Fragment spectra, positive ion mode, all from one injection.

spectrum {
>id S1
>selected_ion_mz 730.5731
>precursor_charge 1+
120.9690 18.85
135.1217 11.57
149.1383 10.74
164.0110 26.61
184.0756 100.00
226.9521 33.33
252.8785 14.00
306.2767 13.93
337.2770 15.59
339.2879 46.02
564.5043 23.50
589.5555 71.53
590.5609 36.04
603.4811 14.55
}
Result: Composition C41H81NO7P+; not identified further. Likely class: Glycerophospholipids. Confidence 0.98. Retention 733 s.
Peaks:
120.9690: C2H2O4P+
164.0110: C4H7NO4P+
337.2770: C21H37O3+
564.5043: C35H66NO4+ (loss of C6H15O3P)
589.5555: C39H73O3+ (loss of C2H8NO4P)
603.4811: C34H68O6P+ (loss of C7H13NO)

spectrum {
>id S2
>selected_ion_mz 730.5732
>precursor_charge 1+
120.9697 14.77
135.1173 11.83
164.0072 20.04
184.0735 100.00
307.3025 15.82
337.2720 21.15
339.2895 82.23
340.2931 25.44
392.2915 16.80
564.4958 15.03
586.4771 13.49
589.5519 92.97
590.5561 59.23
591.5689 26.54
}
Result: Composition C41H81NO7P+; not identified further. Confidence 1.00. Retention 731 s.
Peaks:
120.9697: C2H2O4P+
135.1173: C10H15+
184.0735: C5H15NO4P+
307.3025: C21H39O+
339.2895: C21H39O3+
392.2915: C20H43NO4P+
590.5561: C38H72NO3+ (loss of C3H9O4P)

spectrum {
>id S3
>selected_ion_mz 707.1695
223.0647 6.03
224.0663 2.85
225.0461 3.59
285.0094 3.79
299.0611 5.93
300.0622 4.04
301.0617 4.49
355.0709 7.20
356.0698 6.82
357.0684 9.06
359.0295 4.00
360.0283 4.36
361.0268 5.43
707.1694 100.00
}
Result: Unknown. Retention 518 s.

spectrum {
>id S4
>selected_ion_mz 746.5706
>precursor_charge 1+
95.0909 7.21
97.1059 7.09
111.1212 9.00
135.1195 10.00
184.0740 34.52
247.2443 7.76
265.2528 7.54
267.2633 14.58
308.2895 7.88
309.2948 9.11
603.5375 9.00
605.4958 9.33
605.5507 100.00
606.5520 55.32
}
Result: Composition C41H81NO8P+; not identified further. Confidence 0.99. Retention 552 s.
Peaks:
184.0740: C5H15NO4P+
247.2443: C18H31+
265.2528: C18H33O+
603.5375: C39H71O4+ (loss of C2H10NO4P)
605.4958: C34H70O6P+ (loss of C7H11NO2)
605.5507: C39H73O4+ (loss of C2H8NO4P)
606.5520: C38H72NO4+ (loss of C3H9O4P)

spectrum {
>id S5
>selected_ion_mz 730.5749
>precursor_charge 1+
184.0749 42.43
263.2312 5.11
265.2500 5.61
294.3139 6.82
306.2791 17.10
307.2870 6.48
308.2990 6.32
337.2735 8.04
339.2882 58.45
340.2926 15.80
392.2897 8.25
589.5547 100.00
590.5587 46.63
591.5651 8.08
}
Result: Composition C41H81NO7P+; not identified further. Confidence 1.00. Retention 519 s.
Peaks:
184.0749: C5H15NO4P+
306.2791: C20H36NO+
337.2735: C21H37O3+
589.5547: C39H73O3+ (loss of C2H8NO4P)

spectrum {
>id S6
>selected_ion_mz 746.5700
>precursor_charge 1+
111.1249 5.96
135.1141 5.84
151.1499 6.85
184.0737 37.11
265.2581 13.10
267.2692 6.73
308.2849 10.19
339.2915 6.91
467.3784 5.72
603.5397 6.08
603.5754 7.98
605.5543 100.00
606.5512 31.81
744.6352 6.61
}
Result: Composition C41H81NO8P+; not identified further. Confidence 0.99. Retention 554 s.
Peaks:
151.1499: C11H19+
184.0737: C5H15NO4P+
267.2692: C18H35O+
339.2915: C21H39O3+
467.3784: C28H51O5+
603.5397: C39H71O4+ (loss of C2H10NO4P)
603.5754: C40H75O3+ (loss of CH6NO5P)
605.5543: C39H73O4+ (loss of C2H8NO4P)
606.5512: C38H72NO4+ (loss of C3H9O4P)

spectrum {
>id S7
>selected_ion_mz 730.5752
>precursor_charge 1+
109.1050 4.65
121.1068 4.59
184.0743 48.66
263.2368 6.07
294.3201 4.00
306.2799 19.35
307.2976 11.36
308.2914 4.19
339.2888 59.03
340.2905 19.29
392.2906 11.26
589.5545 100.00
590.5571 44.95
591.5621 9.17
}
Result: Composition C41H81NO7P+; not identified further. Confidence 1.00. Retention 516 s.
Peaks:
184.0743: C5H15NO4P+
263.2368: C18H31O+
306.2799: C20H36NO+
339.2888: C21H39O3+

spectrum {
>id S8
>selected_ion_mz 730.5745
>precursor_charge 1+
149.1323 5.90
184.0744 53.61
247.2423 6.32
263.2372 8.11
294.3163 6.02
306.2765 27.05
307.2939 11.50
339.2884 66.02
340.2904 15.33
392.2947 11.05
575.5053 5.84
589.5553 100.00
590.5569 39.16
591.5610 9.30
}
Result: Composition C41H81NO7P+; not identified further. Confidence 1.00. Retention 520 s.
Peaks:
149.1323: C11H17+
184.0744: C5H15NO4P+
247.2423: C18H31+
263.2372: C18H31O+
294.3163: C20H40N+
575.5053: C37H67O4+ (loss of C4H14NO3P)
589.5553: C39H73O3+ (loss of C2H8NO4P)

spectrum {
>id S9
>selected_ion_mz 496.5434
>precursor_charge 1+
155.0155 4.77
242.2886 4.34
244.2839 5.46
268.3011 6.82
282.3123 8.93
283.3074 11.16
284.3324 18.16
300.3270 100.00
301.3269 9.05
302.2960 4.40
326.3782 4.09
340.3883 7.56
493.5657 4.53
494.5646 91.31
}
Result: Composition C33H70NO+; not identified further. Confidence 1.00. Retention 659 s.
Peaks:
268.3011: C18H38N+
284.3324: C19H42N+
300.3270: C19H42NO+ (loss of C14H28)
326.3782: C22H48N+ (loss of C11H22O)

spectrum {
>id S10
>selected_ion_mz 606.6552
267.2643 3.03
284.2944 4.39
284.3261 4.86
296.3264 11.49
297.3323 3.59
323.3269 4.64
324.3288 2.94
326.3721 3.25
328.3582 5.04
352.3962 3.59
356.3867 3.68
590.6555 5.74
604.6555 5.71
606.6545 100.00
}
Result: Unknown. Retention 662 s.

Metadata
Instrument: impact
Sample: run type: blank
Project: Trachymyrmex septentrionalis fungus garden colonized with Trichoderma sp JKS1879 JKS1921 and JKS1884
